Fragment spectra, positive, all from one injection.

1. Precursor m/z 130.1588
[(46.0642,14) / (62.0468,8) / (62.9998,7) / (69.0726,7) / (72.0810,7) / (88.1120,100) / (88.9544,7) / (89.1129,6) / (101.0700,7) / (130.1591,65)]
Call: The ion is C8H20N+. Class: Organonitrogen compounds. Confidence 1.00. Eluted at 27.4 min.
Fragment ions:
46.0642 C2H8N+ loss of C6H12
72.0810 C4H10N+ loss of C4H10
88.1120 C5H14N+ loss of C3H6
130.1591 C8H20N+ precursor

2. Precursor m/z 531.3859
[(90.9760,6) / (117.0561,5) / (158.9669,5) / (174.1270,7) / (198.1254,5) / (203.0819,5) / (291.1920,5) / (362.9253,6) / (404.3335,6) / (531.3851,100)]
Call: No confident match or formula. Eluted at 27.2 min.

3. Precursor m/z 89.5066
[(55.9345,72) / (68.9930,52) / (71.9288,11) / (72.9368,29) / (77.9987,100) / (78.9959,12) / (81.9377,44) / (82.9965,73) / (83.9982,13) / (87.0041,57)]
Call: Not annotated. Eluted at 27.7 min.

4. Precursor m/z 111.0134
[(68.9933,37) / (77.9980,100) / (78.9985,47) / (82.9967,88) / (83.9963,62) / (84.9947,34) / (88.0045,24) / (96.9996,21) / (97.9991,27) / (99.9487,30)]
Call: No confident match or formula. Eluted at 27.6 min.

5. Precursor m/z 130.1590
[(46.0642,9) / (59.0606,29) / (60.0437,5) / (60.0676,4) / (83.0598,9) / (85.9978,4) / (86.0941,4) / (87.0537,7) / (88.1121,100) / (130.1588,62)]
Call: The ion is C8H20N+. Class: Organonitrogen compounds. Confidence 0.99. Eluted at 27.0 min.
Fragment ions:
46.0642 C2H8N+ loss of C6H12
88.1121 C5H14N+ loss of C3H6
130.1588 C8H20N+ precursor

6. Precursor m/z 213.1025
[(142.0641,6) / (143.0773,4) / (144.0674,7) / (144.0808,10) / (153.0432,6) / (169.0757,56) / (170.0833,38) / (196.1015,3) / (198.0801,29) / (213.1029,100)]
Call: C13H12N2O, seen as [M+H]+. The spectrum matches Harmine, COc1ccc2c(c1)[nH]c1c(C)nccc12 (MSI level 2). Belongs to Harmala alkaloids. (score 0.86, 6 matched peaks). Eluted at 27.2 min.
Fragment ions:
144.0808 C10H10N+ loss of C3H3NO
169.0757 C11H9N2+ loss of C2H4O
170.0833 C11H10N2+•
213.1029 C13H13N2O+ precursor

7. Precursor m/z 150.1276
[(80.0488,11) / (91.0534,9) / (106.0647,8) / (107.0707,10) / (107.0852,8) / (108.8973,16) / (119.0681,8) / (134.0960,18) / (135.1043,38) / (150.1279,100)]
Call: The ion is C10H16N+. Confidence 0.95. Eluted at 27.3 min.
Fragment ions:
80.0488 C5H6N+ loss of C5H10
91.0534 C7H7+ loss of C3H9N
106.0647 C7H8N+ loss of C3H8
107.0852 C8H11+ loss of C2H5N
134.0960 C9H12N+ loss of CH4
135.1043 C9H13N+•
150.1279 C10H16N+ precursor

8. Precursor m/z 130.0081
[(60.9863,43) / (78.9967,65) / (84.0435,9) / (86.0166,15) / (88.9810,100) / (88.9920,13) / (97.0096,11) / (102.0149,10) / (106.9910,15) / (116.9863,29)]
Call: No annotation. Eluted at 28.8 min.

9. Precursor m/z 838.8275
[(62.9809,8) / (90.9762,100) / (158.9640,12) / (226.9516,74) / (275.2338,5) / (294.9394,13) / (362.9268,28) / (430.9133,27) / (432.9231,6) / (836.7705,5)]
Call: Unknown. Eluted at 27.1 min.

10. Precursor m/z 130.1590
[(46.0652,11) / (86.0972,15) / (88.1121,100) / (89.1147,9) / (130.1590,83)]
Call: The ion is C8H20N+. Class: Organonitrogen compounds. Confidence 1.00. Eluted at 27.4 min.
Fragment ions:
46.0652 C2H8N+ loss of C6H12
86.0972 C5H12N+ loss of C3H8
88.1121 C5H14N+ loss of C3H6
130.1590 C8H20N+ precursor

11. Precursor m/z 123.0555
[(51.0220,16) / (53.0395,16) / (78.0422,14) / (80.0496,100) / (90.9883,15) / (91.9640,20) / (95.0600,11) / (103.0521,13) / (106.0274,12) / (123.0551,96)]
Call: Likely formula C6H6N2O ([M+H]+, ion C6H7N2O+). Class: Pyridines and derivatives. Confidence 0.90. Eluted at 29.8 min.
Structure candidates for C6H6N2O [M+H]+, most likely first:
Nicotinamide, NC(=O)c1cccnc1: 0.39
Isonicotinamide, NC(=O)c1ccncc1: 0.04
something else: 0.57
Fragment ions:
51.0220 C4H3+ loss of C2H4N2O
53.0395 C4H5+ loss of C2H2N2O
80.0496 C5H6N+ loss of HNCO
95.0600 C5H7N2+ loss of CO
123.0551 C6H7N2O+ precursor

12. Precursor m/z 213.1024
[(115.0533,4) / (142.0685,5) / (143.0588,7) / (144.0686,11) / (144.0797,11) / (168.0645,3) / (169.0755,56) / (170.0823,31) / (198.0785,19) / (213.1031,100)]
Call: Putatively Harmine (C13H12N2O, [M+H]+): COc1ccc2c(c1)[nH]c1c(C)nccc12. Belongs to Alkaloids and derivatives / Harmala alkaloids. Eluted at 27.2 min.
Fragment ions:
115.0533 C9H7+ loss of C4H6N2O
144.0686 C9H8N2+•
169.0755 C11H9N2+ loss of C2H4O
198.0785 C12H10N2O+•
213.1031 C13H13N2O+ precursor

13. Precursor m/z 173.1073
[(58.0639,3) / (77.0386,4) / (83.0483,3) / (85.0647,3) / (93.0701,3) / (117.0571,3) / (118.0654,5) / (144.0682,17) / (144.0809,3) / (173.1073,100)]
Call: The ion is C11H13N2+. Class: Diazanaphthalenes. Confidence 0.98. Eluted at 27.2 min.
Fragment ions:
77.0386 C6H5+ loss of C5H8N2
93.0701 C7H9+ loss of C4H4N2
117.0571 C8H7N+•
118.0654 C8H8N+ loss of C3H5N
144.0682 C9H8N2+•
144.0809 C10H10N+ loss of CH3N
173.1073 C11H13N2+ precursor

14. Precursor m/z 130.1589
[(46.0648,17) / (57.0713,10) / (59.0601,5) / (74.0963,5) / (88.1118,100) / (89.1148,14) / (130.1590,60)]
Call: The ion is C8H20N+. Class: Organonitrogen compounds. Confidence 1.00. Eluted at 27.4 min.
Fragment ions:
46.0648 C2H8N+ loss of C6H12
74.0963 C4H12N+ loss of C4H8
88.1118 C5H14N+ loss of C3H6
130.1590 C8H20N+ precursor

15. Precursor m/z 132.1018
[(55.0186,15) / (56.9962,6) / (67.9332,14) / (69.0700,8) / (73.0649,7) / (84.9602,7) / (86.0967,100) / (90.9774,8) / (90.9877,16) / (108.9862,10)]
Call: Likely formula C6H13NO2 ([M+H]+, ion C6H14NO2+). Class: Carboxylic acids and derivatives. Confidence 0.96. Eluted at 30.0 min.
Structure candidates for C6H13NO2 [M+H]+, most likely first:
Isoleucine, CCC(C)C(N)C(=O)O: 0.30
Leucine, CC(C)CC(N)C(=O)O: 0.09
Norleucine, CCCCC(N)C(=O)O: 0.04
something else: 0.57
Fragment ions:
55.0186 C3H3O+ loss of C3H11NO
56.9962 C2HO2+ loss of C4H13N
69.0700 C5H9+ loss of CH5NO2
73.0649 C4H9O+ loss of C2H5NO
86.0967 C5H12N+ loss of CH2O2

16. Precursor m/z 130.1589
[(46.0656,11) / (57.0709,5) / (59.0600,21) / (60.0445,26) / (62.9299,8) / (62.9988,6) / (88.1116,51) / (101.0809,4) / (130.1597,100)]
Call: The ion is C8H20N+. Class: Organonitrogen compounds. Confidence 0.99. Eluted at 27.2 min.
Fragment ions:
46.0656 C2H8N+ loss of C6H12
57.0709 C4H9+ loss of C4H11N
88.1116 C5H14N+ loss of C3H6
130.1597 C8H20N+ precursor

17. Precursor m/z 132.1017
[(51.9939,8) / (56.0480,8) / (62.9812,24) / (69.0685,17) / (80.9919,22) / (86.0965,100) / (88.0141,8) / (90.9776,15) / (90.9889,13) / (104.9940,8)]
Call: Likely formula C6H13NO2 ([M+H]+, ion C6H14NO2+). Class: Carboxylic acids and derivatives. Confidence 0.90. Eluted at 29.2 min.
Structure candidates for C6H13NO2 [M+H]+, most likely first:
Isoleucine, CCC(C)C(N)C(=O)O: 0.24
Leucine, CC(C)CC(N)C(=O)O: 0.09
Norleucine, CCCCC(N)C(=O)O: 0.04
something else: 0.63
Fragment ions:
86.0965 C5H12N+ loss of CH2O2

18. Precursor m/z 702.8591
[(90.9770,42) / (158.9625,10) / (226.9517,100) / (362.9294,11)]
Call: Unassigned. Eluted at 27.4 min.

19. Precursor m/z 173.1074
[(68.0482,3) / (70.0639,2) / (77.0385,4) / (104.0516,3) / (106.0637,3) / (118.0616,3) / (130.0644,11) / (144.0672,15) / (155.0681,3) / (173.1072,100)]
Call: The ion is C11H13N2+. Confidence 0.95. Eluted at 27.0 min.
Fragment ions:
77.0385 C6H5+ loss of C5H8N2
130.0644 C9H8N+ loss of C2H5N
144.0672 C9H8N2+•
173.1072 C11H13N2+ precursor

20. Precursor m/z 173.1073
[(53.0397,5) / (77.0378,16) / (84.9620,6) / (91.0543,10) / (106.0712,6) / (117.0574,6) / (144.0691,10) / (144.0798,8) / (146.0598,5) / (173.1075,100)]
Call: The ion is C11H13N2+. Confidence 0.95. Eluted at 28.8 min.
Fragment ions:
77.0378 C6H5+ loss of C5H8N2
91.0543 C7H7+ loss of C4H6N2
117.0574 C8H7N+•
144.0691 C9H8N2+•
144.0798 C10H10N+ loss of CH3N
173.1075 C11H13N2+ precursor

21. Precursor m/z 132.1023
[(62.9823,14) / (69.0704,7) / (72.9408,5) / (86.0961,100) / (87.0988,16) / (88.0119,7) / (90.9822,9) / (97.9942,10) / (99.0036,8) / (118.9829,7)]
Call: Likely formula C6H13NO2 ([M+H]+, ion C6H14NO2+). Class: Carboxylic acids and derivatives. Confidence 0.96. Eluted at 29.5 min.
Structure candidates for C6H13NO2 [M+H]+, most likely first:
Leucine, CC(C)CC(N)C(=O)O: 0.35
Norleucine, CCCCC(N)C(=O)O: 0.06
something else: 0.59
Fragment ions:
69.0704 C5H9+ loss of CH5NO2
86.0961 C5H12N+ loss of CH2O2

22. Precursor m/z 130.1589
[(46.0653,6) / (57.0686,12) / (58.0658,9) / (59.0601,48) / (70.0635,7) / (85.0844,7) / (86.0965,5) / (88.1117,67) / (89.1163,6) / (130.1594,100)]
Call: The ion is C8H20N+. Class: Organonitrogen compounds. Confidence 0.99. Eluted at 27.2 min.
Fragment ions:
46.0653 C2H8N+ loss of C6H12
58.0658 C3H8N+ loss of C5H12
86.0965 C5H12N+ loss of C3H8
88.1117 C5H14N+ loss of C3H6
130.1594 C8H20N+ precursor

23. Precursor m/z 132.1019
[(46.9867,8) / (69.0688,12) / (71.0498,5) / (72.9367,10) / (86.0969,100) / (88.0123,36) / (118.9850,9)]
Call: Likely formula C6H13NO2 ([M+H]+, ion C6H14NO2+). Class: Carboxylic acids and derivatives. Confidence 0.96. Eluted at 28.6 min.
Structure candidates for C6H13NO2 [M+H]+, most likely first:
Leucine, CC(C)CC(N)C(=O)O: 0.35
Isoleucine, CCC(C)C(N)C(=O)O: 0.04
something else: 0.61
Fragment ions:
71.0498 C4H7O+ loss of C2H7NO
86.0969 C5H12N+ loss of CH2O2

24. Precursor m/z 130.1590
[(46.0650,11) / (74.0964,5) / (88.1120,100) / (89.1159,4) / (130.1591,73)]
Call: The ion is C8H20N+. Class: Organonitrogen compounds. Confidence 1.00. Eluted at 27.4 min.
Fragment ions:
46.0650 C2H8N+ loss of C6H12
74.0964 C4H12N+ loss of C4H8
88.1120 C5H14N+ loss of C3H6
130.1591 C8H20N+ precursor

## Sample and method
Organism: Pseudomonas aeruginosa
Acquired on: timsTOF Pro
Material: bacterial cell pellet
Method: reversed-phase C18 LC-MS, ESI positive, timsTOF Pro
Medium: LB medium
Time: grown to OD600 about 2
Extract: methanol
Strain: isolate CH4681
Study: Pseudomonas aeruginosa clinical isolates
